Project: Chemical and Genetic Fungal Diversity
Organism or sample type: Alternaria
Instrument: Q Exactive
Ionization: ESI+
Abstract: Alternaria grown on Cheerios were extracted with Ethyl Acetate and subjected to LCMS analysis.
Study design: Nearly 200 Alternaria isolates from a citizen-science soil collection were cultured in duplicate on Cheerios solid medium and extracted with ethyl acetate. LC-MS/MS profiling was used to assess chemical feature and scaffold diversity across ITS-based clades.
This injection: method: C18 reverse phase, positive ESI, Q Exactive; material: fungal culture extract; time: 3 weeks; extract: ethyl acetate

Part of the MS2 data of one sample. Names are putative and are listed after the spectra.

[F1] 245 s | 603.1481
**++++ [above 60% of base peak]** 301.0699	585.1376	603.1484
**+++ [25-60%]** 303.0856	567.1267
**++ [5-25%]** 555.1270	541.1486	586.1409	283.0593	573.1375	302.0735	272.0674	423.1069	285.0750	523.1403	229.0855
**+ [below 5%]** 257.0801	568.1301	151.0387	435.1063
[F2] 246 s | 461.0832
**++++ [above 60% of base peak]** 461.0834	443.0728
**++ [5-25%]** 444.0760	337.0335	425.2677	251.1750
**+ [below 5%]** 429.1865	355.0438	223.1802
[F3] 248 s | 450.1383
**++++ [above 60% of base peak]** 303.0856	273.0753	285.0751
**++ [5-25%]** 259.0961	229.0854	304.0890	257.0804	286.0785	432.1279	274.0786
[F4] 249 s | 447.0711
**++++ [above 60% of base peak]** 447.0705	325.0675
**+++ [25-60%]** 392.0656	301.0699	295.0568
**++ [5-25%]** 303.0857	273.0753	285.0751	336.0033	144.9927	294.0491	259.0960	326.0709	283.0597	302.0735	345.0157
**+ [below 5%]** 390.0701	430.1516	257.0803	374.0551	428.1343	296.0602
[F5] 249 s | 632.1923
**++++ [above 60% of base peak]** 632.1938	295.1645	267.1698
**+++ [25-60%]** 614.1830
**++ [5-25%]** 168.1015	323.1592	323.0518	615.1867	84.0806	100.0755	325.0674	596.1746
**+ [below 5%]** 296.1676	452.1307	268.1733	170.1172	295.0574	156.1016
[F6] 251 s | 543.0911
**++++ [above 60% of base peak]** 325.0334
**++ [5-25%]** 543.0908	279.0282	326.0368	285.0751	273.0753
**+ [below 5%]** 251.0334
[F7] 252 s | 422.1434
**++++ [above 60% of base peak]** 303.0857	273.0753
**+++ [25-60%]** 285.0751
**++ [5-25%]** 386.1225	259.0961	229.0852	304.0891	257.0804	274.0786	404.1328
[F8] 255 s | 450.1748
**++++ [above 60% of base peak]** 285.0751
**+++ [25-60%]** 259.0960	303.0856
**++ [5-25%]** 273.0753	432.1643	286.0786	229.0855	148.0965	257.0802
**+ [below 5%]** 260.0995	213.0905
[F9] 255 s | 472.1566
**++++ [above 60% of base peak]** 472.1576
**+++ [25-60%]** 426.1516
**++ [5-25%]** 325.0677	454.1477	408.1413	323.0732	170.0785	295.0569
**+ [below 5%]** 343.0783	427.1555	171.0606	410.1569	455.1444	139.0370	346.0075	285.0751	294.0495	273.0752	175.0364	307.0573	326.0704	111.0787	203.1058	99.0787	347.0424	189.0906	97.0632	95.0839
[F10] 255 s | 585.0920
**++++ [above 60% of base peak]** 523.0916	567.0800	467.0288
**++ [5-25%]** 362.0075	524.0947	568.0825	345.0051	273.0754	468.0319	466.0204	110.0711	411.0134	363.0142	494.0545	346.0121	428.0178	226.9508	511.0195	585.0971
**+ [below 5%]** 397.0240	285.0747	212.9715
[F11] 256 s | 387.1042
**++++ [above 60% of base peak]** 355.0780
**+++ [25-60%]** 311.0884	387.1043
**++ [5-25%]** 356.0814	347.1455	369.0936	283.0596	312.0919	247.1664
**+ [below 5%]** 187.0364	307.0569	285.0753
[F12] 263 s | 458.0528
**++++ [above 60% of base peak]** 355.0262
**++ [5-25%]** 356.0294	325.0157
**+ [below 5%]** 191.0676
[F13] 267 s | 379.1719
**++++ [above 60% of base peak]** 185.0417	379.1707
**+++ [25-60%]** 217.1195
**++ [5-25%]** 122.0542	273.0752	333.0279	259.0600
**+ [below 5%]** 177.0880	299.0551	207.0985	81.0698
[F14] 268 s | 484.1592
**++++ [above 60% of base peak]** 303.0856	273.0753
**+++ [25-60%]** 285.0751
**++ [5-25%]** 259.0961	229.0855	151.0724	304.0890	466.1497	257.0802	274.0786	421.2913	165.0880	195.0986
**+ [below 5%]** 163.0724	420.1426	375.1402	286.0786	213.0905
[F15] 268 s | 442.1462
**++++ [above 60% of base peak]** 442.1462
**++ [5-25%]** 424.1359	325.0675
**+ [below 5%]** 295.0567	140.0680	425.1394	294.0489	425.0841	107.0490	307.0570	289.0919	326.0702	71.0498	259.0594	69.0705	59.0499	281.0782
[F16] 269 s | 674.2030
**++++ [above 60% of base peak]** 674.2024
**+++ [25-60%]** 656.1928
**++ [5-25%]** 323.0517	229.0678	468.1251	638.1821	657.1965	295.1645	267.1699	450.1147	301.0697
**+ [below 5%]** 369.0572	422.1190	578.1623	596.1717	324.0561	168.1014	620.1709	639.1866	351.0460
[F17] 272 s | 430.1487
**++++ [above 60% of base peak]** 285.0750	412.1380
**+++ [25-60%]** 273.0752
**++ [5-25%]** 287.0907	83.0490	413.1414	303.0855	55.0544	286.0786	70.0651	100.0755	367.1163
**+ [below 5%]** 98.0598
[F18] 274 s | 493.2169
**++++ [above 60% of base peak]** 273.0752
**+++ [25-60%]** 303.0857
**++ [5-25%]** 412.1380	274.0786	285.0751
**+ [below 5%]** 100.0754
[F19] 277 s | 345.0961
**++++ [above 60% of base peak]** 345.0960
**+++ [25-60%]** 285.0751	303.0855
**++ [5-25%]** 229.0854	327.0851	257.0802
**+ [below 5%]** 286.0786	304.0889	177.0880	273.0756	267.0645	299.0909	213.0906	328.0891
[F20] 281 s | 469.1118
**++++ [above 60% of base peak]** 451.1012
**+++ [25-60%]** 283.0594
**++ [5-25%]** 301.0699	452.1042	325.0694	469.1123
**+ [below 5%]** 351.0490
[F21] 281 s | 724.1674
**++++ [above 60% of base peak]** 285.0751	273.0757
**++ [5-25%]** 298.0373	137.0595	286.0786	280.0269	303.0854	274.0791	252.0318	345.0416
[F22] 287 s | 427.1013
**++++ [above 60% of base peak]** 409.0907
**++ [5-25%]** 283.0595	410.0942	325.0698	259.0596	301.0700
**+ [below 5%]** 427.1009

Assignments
F1 (603.1481): Tentative composition C32H27O12+.
Annotated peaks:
151.0387 = C8H7O3+
229.0855 = C14H13O3+
257.0801 = C15H13O4+
283.0593 = C16H11O5+
285.0750 = C16H13O5+
301.0699 = C16H13O6+
303.0856 = C16H15O6+
423.1069 = C23H19O8+ (C9H8O4 lost)
435.1063 = C24H19O8+ (C8H8O4 lost)
541.1486 = C31H25O9+ (CH2O3 lost)
555.1270 = C31H23O10+ (CH4O2 lost)
567.1267 = C32H23O10+ (2 H2O lost)
573.1375 = C31H25O11+ (CH2O lost)
585.1376 = C32H25O11+ (H2O lost)
603.1484 = C32H27O12+ precursor
F2 (461.0832): Ion C23H18NaO9+, likely [M+Na]+ of C23H18O9; structure open. This ion alone may not settle the call.
Annotated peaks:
355.0438 = C18H11O8+ (C5H7NaO lost)
443.0728 = C23H16NaO8+ (H2O lost)
461.0834 = C23H18NaO9+ precursor
F3 (450.1383): Ion formula C21H24NO10+; adduct and structure open.
Annotated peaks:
229.0854 = C14H13O3+
257.0804 = C15H13O4+ (C6H11NO6 lost)
259.0961 = C15H15O4+ (C6H9NO6 lost)
273.0753 = C15H13O5+ (C6H11NO5 lost)
285.0751 = C16H13O5+ (C5H11NO5 lost)
303.0856 = C16H15O6+ (C5H9NO4 lost)
432.1279 = C21H22NO9+ (H2O lost)
F4 (447.0711): Ion C19H20NaO9S+, likely [M+Na]+ of C19H20O9S; structure open.
Annotated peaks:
144.9927 = C3H6NaO3S+
257.0803 = C15H13O4+ (C4H7NaO5S lost)
259.0960 = C15H15O4+ (C4H5NaO5S lost)
294.0491 = C15H11NaO5+•
295.0568 = C15H12NaO5+ (C4H8O4S lost)
303.0857 = C16H15O6+ (C3H5NaO3S lost)
325.0675 = C16H14NaO6+ (C3H6O3S lost)
447.0705 = C19H20NaO9S+ precursor
F5 (632.1923): Level 4: C24H28F3N7O10 | [M+H]+.
Annotated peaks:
84.0806 = C5H10N+
100.0755 = C5H10NO+
156.1016 = C8H14NO2+
168.1015 = C9H14NO2+
170.1172 = C9H16NO2+
267.1698 = C14H23N2O3+
295.1645 = C15H23N2O4+
614.1830 = C24H27F3N7O9+ (H2O lost)
632.1938 = C24H29F3N7O10+ precursor
F6 (543.0911): The ion is best explained as C29H19O11+.
Annotated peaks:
325.0334 = C17H9O7+
543.0908 = C29H19O11+ precursor
F7 (422.1434): Ion C20H24NO9+, likely [M+H]+ of C20H23NO9; structure open.
Annotated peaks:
229.0852 = C14H13O3+ (C6H11NO6 lost)
257.0804 = C15H13O4+ (C5H11NO5 lost)
259.0961 = C15H15O4+ (C5H9NO5 lost)
273.0753 = C15H13O5+ (C5H11NO4 lost)
285.0751 = C16H13O5+ (C4H11NO4 lost)
303.0857 = C16H15O6+ (C4H9NO3 lost)
386.1225 = C20H20NO7+ (2 H2O lost)
404.1328 = C20H22NO8+ (H2O lost)
Candidates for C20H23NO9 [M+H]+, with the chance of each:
COc1cc(O)c(Oc2cc(C)cc(O)c2C(=O)NC(C(=O)O)C(C)O)c(CO)c1 (in silico), p=0.12
none of these, p=0.88
F8 (450.1748): Ion C22H28NO9+, likely [M+H]+ of C22H27NO9; structure open.
Annotated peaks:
148.0965 = C6H14NO3+
213.0905 = C14H13O2+
229.0855 = C14H13O3+
257.0802 = C15H13O4+ (C7H15NO5 lost)
259.0960 = C15H15O4+ (C7H13NO5 lost)
273.0753 = C15H13O5+ (C7H15NO4 lost)
285.0751 = C16H13O5+ (C6H15NO4 lost)
303.0856 = C16H15O6+ (C6H13NO3 lost)
432.1643 = C22H26NO8+ (H2O lost)
F9 (472.1566): Ion C22H27NNaO9+, likely [M+Na]+ of C22H27NO9; structure open. This ion alone may not settle the call.
Annotated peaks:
111.0787 = C5H12NaO+
139.0370 = C5H8NaO3+
170.0785 = C6H13NNaO3+
175.0364 = C8H8NaO3+
189.0906 = C12H13O2+
203.1058 = C13H15O2+
273.0752 = C15H13O5+ (C7H14NNaO4 lost)
285.0751 = C16H13O5+ (C6H14NNaO4 lost)
295.0569 = C15H12NaO5+ (C7H15NO4 lost)
307.0573 = C16H12NaO5+ (C6H15NO4 lost)
323.0732 = C13H16NaO8+ (C9H11NO lost)
325.0677 = C16H14NaO6+ (C6H13NO3 lost)
343.0783 = C16H16NaO7+ (C6H11NO2 lost)
408.1413 = C21H23NNaO6+ (CH2O2 + H2O lost)
410.1569 = C21H25NNaO6+ (CH2O3 lost)
426.1516 = C21H25NNaO7+ (CH2O2 lost)
454.1477 = C22H25NNaO8+ (H2O lost)
472.1576 = C22H27NNaO9+ precursor
F10 (585.0920): Ion C20H16F3N8O10+; neutral C20H15F3N8O10, RDBE 16; structure open.
Annotated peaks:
110.0711 = C5H8N3+
466.0204 = C12H7F3N7O10+ (C8H9N lost)
494.0545 = C19H11F3N5O8+ (CH5N3O2 lost)
511.0195 = C16H6F3N8O9+ (C4H10O lost)
523.0916 = C19H14F3N8O7+ (CH2O3 lost)
567.0800 = C20H14F3N8O9+ (H2O lost)
585.0971 = C20H16F3N8O10+ precursor
F11 (387.1042): Ion C18H20NaO8+, likely [M+Na]+ of C18H20O8; structure open.
Annotated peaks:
187.0364 = C9H8NaO3+
283.0596 = C16H11O5+ (C2H9NaO3 lost)
285.0753 = C16H13O5+ (C2H7NaO3 lost)
311.0884 = C16H16NaO5+ (C2H4O3 lost)
355.0780 = C17H16NaO7+ (CH4O lost)
369.0936 = C18H18NaO7+ (H2O lost)
387.1043 = C18H20NaO8+ precursor
F12 (458.0528): Not annotated.
F13 (379.1719): Ion C18H28NaO7+, likely [M+Na]+ of C18H28O7; structure open.
Annotated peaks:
81.0698 = C6H9+
177.0880 = C9H14NaO2+
185.0417 = C6H10NaO5+ (C12H18O2 lost)
207.0985 = C10H16NaO3+ (C8H12O4 lost)
217.1195 = C12H18NaO2+ (C6H10O5 lost)
379.1707 = C18H28NaO7+ precursor
Candidates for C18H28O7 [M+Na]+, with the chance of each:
C=CC1(C)CCCC(C)=C1CC(=O)OC1OC(CO)C(O)C(O)C1O, p=0.10
none of these, p=0.90
F14 (484.1592): Ion formula C25H26NO9+; adduct and structure open.
Annotated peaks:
213.0905 = C14H13O2+
229.0855 = C14H13O3+
257.0802 = C15H13O4+
259.0961 = C15H15O4+
273.0753 = C15H13O5+
285.0751 = C16H13O5+ (C9H13NO4 lost)
303.0856 = C16H15O6+ (C9H11NO3 lost)
420.1426 = C24H22NO6+ (CH2O2 + H2O lost)
466.1497 = C25H24NO8+ (H2O lost)
F15 (442.1462): Ion C21H25NNaO8+, likely [M+Na]+ of C21H25NO8; structure open. Class: Benzene and substituted derivatives.
Annotated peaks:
59.0499 = C3H7O+
69.0705 = C5H9+
71.0498 = C4H7O+
107.0490 = C7H7O+
140.0680 = C5H11NNaO2+
259.0594 = C14H11O5+ (C7H14NNaO3 lost)
281.0782 = C15H14NaO4+ (C6H11NO4 lost)
289.0919 = C12H17O8+ (C9H8NNa lost)
294.0489 = C15H11NaO5+•
295.0567 = C15H12NaO5+ (C6H13NO3 lost)
307.0570 = C16H12NaO5+ (C5H13NO3 lost)
325.0675 = C16H14NaO6+ (C5H11NO2 lost)
424.1359 = C21H23NNaO7+ (H2O lost)
442.1462 = C21H25NNaO8+ precursor
F16 (674.2030): Ion C26H31F3N7O11+; neutral C26H30F3N7O11, RDBE 14; structure open.
Annotated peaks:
168.1014 = C9H14NO2+
267.1699 = C14H23N2O3+
295.1645 = C15H23N2O4+
620.1709 = C26H25F3N7O8+ (3 H2O lost)
638.1821 = C26H27F3N7O9+ (2 H2O lost)
656.1928 = C26H29F3N7O10+ (H2O lost)
674.2024 = C26H31F3N7O11+ precursor
F17 (430.1487): Ion C22H24NO8+, likely [M+H]+ of C22H23NO8; structure open.
Annotated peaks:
55.0544 = C4H7+
70.0651 = C4H8N+
83.0490 = C5H7O+
98.0598 = C5H8NO+
100.0755 = C5H10NO+
273.0752 = C15H13O5+ (C7H11NO3 lost)
285.0750 = C16H13O5+ (C6H11NO3 lost)
287.0907 = C16H15O5+ (C6H9NO3 lost)
303.0855 = C16H15O6+ (C6H9NO2 lost)
367.1163 = C21H19O6+ (CH5NO2 lost)
412.1380 = C22H22NO7+ (H2O lost)
F18 (493.2169): Ion C24H33N2O9+, likely [M+NH4]+ of C24H29NO9; structure open.
Annotated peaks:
100.0754 = C5H10NO+
273.0752 = C15H13O5+
285.0751 = C16H13O5+
303.0857 = C16H15O6+ (C8H18N2O3 lost)
412.1380 = C22H22NO7+ (C2H11NO2 lost)
F19 (345.0961): Ion formula C18H17O7+; adduct and structure open.
Annotated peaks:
213.0906 = C14H13O2+ (C4H4O5 lost)
229.0854 = C14H13O3+ (C4H4O4 lost)
257.0802 = C15H13O4+ (C3H4O3 lost)
267.0645 = C16H11O4+ (C2H6O3 lost)
273.0756 = C15H13O5+ (C3H4O2 lost)
285.0751 = C16H13O5+ (C2H4O2 lost)
299.0909 = C17H15O5+ (CH2O2 lost)
303.0855 = C16H15O6+ (C2H2O lost)
327.0851 = C18H15O6+ (H2O lost)
345.0960 = C18H17O7+ precursor
F20 (469.1118): Ion formula C24H21O10+; adduct and structure open.
Annotated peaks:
283.0594 = C16H11O5+ (C8H10O5 lost)
301.0699 = C16H13O6+ (C8H8O4 lost)
325.0694 = C18H13O6+ (C6H8O4 lost)
351.0490 = C19H11O7+ (C5H10O3 lost)
451.1012 = C24H19O9+ (H2O lost)
469.1123 = C24H21O10+ precursor
F21 (724.1674): No confident match or formula.
F22 (427.1013): Ion formula C22H19O9+; adduct and structure open.
Annotated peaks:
259.0596 = C14H11O5+ (C8H8O4 lost)
283.0595 = C16H11O5+ (C6H8O4 lost)
301.0700 = C16H13O6+ (C6H6O3 lost)
325.0698 = C18H13O6+ (C4H6O3 lost)
409.0907 = C22H17O8+ (H2O lost)
427.1009 = C22H19O9+ precursor
